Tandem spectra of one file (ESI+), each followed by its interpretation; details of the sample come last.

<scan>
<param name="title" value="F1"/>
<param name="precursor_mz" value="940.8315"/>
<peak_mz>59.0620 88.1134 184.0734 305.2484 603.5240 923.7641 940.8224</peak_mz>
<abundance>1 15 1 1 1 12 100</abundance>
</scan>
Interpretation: Unknown. Retention 10.1 min.

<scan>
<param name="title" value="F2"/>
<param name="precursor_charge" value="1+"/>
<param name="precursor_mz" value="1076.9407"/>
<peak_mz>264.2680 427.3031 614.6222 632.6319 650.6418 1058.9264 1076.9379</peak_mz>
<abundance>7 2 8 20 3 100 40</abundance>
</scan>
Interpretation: Lipid HexCer 60:3;O3 (C66H125NO9, [M+H]+); chains and positions are not fixed. Retention 10.1 min.
Assigned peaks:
  1076.9379 C66H126NO9+ (precursor)
  1058.9264 C66H124NO8+
  632.6319 C42H82NO2+
  614.6222 C42H80NO+
  264.2680 C18H34N+

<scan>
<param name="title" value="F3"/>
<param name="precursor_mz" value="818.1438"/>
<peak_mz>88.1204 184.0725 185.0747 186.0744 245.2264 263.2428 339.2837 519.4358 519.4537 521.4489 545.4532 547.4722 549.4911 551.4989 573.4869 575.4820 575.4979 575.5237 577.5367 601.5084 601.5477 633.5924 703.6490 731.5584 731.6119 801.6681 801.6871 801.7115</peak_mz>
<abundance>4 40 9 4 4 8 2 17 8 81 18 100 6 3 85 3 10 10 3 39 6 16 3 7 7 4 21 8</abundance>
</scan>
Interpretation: No annotation. Retention 10.1 min.

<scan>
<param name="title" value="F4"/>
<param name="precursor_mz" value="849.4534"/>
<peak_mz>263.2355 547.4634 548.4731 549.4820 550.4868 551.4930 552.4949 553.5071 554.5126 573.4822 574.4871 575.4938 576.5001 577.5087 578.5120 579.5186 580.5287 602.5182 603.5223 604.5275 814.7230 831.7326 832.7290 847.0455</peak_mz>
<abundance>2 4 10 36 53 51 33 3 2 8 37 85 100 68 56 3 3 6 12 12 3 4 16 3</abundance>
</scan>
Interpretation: Unknown. Retention 10.1 min.

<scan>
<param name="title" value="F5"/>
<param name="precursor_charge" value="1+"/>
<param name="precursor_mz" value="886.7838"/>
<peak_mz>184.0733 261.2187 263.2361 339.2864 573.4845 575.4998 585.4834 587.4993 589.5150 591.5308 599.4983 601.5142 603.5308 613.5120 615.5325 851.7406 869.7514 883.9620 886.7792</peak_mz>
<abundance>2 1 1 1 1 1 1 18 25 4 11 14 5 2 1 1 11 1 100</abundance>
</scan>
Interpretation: Composition C56H104NO6+; not identified further. Retention 10.3 min.
Assigned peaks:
  886.7792 C56H104NO6+ (precursor)
  615.5325 C40H71O4+
  603.5308 C39H71O4+
  601.5142 C39H69O4+
  591.5308 C38H71O4+
  589.5150 C38H69O4+
  587.4993 C38H67O4+
  575.4998 C37H67O4+
  573.4845 C37H65O4+

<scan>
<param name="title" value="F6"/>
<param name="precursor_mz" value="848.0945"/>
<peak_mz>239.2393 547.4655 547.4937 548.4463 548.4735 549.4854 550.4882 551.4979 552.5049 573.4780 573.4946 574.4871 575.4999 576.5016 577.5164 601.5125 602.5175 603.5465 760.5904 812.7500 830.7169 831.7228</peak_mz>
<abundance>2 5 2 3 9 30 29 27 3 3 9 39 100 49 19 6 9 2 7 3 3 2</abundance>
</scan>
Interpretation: Not annotated. Retention 10.5 min.

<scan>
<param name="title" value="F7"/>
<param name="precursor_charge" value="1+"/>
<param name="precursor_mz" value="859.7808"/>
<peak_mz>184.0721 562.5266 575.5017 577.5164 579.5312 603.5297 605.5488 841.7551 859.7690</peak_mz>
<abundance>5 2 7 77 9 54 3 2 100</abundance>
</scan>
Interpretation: C55H103O6+; most likely C55H102O6 as [M+H]+. No structure assigned. Class: Glycerolipids. Retention 10.6 min.
Assigned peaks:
  859.7690 C55H103O6+ (precursor)
  603.5297 C39H71O4+
  579.5312 C37H71O4+
  577.5164 C37H69O4+
  575.5017 C37H67O4+

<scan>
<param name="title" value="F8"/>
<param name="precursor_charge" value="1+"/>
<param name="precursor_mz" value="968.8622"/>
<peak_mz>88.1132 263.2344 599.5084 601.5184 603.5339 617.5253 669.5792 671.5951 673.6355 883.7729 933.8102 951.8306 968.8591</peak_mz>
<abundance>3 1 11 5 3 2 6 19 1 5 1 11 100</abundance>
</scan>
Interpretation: Composition C62H114NO6+; not identified further. Retention 10.7 min.
Assigned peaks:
  968.8591 C62H114NO6+ (precursor)
  951.8306 C62H111O6+
  883.7729 C57H103O6+
  673.6355 C41H85O6+
  671.5951 C44H79O4+
  669.5792 C44H77O4+
  603.5339 C39H71O4+
  601.5184 C39H69O4+

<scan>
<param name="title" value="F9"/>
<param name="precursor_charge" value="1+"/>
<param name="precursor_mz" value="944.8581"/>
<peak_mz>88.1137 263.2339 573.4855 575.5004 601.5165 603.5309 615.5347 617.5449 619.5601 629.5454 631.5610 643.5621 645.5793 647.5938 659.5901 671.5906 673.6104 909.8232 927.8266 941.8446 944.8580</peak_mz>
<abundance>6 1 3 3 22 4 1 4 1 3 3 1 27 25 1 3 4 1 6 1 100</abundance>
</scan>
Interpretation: Composition C60H114NO6+; not identified further. Class: Glycerolipids. Retention 11.0 min.
Assigned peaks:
  944.8580 C60H114NO6+ (precursor)
  673.6104 C44H81O4+
  647.5938 C42H79O4+
  645.5793 C42H77O4+
  643.5621 C42H75O4+
  631.5610 C41H75O4+
  629.5454 C41H73O4+
  603.5309 C39H71O4+
  601.5165 C39H69O4+
  575.5004 C37H67O4+
  573.4855 C37H65O4+

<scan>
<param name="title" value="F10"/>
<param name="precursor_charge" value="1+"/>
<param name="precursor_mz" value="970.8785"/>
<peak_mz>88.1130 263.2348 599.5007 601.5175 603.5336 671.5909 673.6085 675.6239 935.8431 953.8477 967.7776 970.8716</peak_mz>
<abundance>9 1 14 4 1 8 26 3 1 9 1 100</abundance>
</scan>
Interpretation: Composition C62H116NO6+; not identified further. Retention 11.0 min.
Assigned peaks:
  970.8716 C62H116NO6+ (precursor)
  953.8477 C62H113O6+
  675.6239 C44H83O4+
  673.6085 C44H81O4+
  601.5175 C39H69O4+
  599.5007 C39H67O4+

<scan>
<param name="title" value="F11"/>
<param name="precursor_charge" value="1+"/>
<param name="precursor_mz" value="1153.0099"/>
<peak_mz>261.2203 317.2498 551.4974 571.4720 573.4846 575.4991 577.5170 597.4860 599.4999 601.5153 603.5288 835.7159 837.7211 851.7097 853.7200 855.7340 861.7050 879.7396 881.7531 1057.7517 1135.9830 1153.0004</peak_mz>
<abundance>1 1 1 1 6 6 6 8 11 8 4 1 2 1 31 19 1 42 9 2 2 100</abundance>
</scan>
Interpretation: Composition C73H134NO8+; not identified further. Retention 11.0 min.
Assigned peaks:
  1153.0004 C73H134NO8+ (precursor)
  881.7531 C57H101O6+
  879.7396 C57H99O6+
  855.7340 C54H97NO6+•
  853.7200 C54H95NO6+•
  837.7211 C51H97O8+

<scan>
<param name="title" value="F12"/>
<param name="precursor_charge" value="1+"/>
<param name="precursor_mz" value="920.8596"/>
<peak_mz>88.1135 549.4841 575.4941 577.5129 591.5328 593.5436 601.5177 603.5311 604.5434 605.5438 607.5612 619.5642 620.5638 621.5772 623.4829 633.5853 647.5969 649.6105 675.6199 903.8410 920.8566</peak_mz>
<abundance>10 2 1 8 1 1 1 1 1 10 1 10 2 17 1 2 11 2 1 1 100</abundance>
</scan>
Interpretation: Composition C58H114NO6+; not identified further. Class: Glycerolipids. Retention 11.2 min.
Assigned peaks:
  920.8566 C58H114NO6+ (precursor)
  903.8410 C58H111O6+
  649.6105 C42H81O4+
  647.5969 C42H79O4+
  633.5853 C41H77O4+
  621.5772 C40H77O4+
  620.5638 C39H74NO4+
  619.5642 C40H75O4+
  607.5612 C39H75O4+
  591.5328 C38H71O4+
  549.4841 C35H65O4+

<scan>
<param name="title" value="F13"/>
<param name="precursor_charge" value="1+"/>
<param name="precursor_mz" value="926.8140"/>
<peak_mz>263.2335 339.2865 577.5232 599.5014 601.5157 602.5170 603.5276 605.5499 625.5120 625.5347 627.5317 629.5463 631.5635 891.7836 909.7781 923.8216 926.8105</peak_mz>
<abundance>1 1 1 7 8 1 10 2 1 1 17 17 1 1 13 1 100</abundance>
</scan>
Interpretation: Composition C59H108NO6+; not identified further. Retention 11.2 min.
Assigned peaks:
  926.8105 C59H108NO6+ (precursor)
  891.7836 C59H103O5+
  631.5635 C41H75O4+
  629.5463 C41H73O4+
  627.5317 C41H71O4+
  605.5499 C39H73O4+
  601.5157 C39H69O4+
  599.5014 C39H67O4+

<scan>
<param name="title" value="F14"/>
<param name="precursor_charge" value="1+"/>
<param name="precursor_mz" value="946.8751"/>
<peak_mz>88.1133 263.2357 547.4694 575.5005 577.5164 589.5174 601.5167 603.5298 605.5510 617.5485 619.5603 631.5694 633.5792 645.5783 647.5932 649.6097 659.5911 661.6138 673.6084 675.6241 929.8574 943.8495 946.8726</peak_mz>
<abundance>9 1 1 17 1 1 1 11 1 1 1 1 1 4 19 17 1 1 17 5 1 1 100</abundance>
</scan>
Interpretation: Composition C60H116NO6+; not identified further. Retention 11.2 min.
Assigned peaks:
  946.8726 C60H116NO6+ (precursor)
  929.8574 C60H113O6+
  675.6241 C44H83O4+
  673.6084 C44H81O4+
  649.6097 C42H81O4+
  647.5932 C42H79O4+
  645.5783 C42H77O4+
  631.5694 C41H75O4+
  603.5298 C39H71O4+
  589.5174 C38H69O4+
  577.5164 C37H69O4+
  575.5005 C37H67O4+

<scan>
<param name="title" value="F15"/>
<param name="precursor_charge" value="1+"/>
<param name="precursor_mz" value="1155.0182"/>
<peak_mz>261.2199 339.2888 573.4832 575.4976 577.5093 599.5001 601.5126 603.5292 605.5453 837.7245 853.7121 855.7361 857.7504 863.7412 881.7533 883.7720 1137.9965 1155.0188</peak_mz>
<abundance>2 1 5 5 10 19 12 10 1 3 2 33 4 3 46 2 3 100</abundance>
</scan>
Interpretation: Composition C73H136NO8+; not identified further. Class: Glycerolipids. Retention 11.2 min.
Assigned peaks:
  1155.0188 C73H136NO8+ (precursor)
  1137.9965 C73H133O8+
  883.7720 C57H103O6+
  881.7533 C57H101O6+
  855.7361 C54H97NO6+•
  261.2199 C18H29O+

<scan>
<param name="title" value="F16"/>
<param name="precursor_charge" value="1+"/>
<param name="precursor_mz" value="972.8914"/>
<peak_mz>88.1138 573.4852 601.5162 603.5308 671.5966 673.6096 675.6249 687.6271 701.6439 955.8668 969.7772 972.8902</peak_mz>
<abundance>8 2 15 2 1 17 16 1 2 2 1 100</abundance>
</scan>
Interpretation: Composition C62H118NO6+; not identified further. Retention 11.2 min.
Assigned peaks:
  972.8902 C62H118NO6+ (precursor)
  955.8668 C62H115O6+
  701.6439 C46H85O4+
  675.6249 C44H83O4+
  673.6096 C44H81O4+
  603.5308 C39H71O4+
  601.5162 C39H69O4+
  573.4852 C37H65O4+

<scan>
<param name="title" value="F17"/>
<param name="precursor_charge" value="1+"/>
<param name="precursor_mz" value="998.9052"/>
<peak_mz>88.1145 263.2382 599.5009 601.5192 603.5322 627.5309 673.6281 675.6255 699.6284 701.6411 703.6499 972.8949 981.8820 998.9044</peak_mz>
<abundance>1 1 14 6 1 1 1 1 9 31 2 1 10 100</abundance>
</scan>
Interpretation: [M+NH4]+ of TG 61:4, C64H116O6 (rule-based lipid annotation). Sum composition; the individual chains are not resolved. Retention 11.2 min.
Assigned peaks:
  998.9044 C64H120NO6+ (precursor)
  981.8820 C64H117O6+
  701.6411 C46H85O4+
  699.6284 C46H83O4+
  627.5309 C41H71O4+
  603.5322 C39H71O4+
  601.5192 C39H69O4+
  599.5009 C39H67O4+

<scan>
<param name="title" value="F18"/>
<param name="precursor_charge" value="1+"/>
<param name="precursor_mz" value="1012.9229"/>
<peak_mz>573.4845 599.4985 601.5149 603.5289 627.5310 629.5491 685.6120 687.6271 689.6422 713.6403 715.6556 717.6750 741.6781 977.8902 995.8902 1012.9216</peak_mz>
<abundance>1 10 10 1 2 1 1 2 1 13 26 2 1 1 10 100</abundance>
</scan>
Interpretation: Composition C65H122NO6+; not identified further. Class: Glycerolipids. Retention 11.3 min.
Assigned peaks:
  1012.9216 C65H122NO6+ (precursor)
  717.6750 C47H89O4+
  715.6556 C47H87O4+
  713.6403 C47H85O4+
  689.6422 C45H85O4+
  687.6271 C45H83O4+
  629.5491 C41H73O4+
  627.5310 C41H71O4+
  601.5149 C39H69O4+
  599.4985 C39H67O4+

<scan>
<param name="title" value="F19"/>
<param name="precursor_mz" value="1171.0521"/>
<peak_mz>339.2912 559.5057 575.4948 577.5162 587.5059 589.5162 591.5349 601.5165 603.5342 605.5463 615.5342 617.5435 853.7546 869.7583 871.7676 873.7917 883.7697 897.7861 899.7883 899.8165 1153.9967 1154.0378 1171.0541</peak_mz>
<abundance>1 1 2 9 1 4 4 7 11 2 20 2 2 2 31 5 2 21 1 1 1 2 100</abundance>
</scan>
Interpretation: Unknown. Retention 11.4 min.

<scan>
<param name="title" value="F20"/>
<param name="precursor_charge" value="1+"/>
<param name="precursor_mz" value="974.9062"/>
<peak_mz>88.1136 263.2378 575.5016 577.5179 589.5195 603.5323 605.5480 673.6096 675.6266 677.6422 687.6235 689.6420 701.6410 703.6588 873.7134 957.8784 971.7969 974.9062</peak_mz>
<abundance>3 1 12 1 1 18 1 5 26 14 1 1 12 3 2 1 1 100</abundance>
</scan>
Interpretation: Composition C62H120NO6+; not identified further. Retention 11.4 min.
Assigned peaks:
  974.9062 C62H120NO6+ (precursor)
  957.8784 C62H117O6+
  703.6588 C46H87O4+
  701.6410 C46H85O4+
  677.6422 C44H85O4+
  675.6266 C44H83O4+
  673.6096 C44H81O4+
  603.5323 C39H71O4+
  589.5195 C38H69O4+
  575.5016 C37H67O4+

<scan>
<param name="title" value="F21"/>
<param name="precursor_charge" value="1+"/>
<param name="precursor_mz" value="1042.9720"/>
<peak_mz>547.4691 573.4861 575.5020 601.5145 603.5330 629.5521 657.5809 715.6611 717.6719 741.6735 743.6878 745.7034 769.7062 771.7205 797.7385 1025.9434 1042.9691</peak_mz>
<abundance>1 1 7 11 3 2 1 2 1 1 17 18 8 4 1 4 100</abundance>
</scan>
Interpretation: Tentative composition C67H128NO6+. Retention 11.9 min.
Assigned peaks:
  1042.9691 C67H128NO6+ (precursor)
  1025.9434 C67H125O6+
  797.7385 C53H97O4+
  771.7205 C51H95O4+
  769.7062 C51H93O4+
  745.7034 C49H93O4+
  743.6878 C49H91O4+
  741.6735 C49H89O4+
  717.6719 C47H89O4+
  715.6611 C47H87O4+
  657.5809 C43H77O4+
  629.5521 C41H73O4+
  603.5330 C39H71O4+
  601.5145 C39H69O4+
  575.5020 C37H67O4+

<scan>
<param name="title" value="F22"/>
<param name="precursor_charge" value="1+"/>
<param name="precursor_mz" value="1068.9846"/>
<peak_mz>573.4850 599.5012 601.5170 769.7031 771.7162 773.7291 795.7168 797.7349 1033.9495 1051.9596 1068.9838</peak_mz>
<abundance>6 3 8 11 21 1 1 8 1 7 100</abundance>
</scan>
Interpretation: C69H130NO6+; most likely C69H126O6 as [M+NH4]+. No structure assigned. Retention 11.9 min.
Assigned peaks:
  1068.9838 C69H130NO6+ (precursor)
  1051.9596 C69H127O6+
  797.7349 C53H97O4+
  795.7168 C53H95O4+
  771.7162 C51H95O4+
  769.7031 C51H93O4+
  601.5170 C39H69O4+
  599.5012 C39H67O4+

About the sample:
Sample origin: Mus musculus
Enos background: +/+
Health: diabetic
Material: sciatic nerve
Genotype: db/db
Dataset: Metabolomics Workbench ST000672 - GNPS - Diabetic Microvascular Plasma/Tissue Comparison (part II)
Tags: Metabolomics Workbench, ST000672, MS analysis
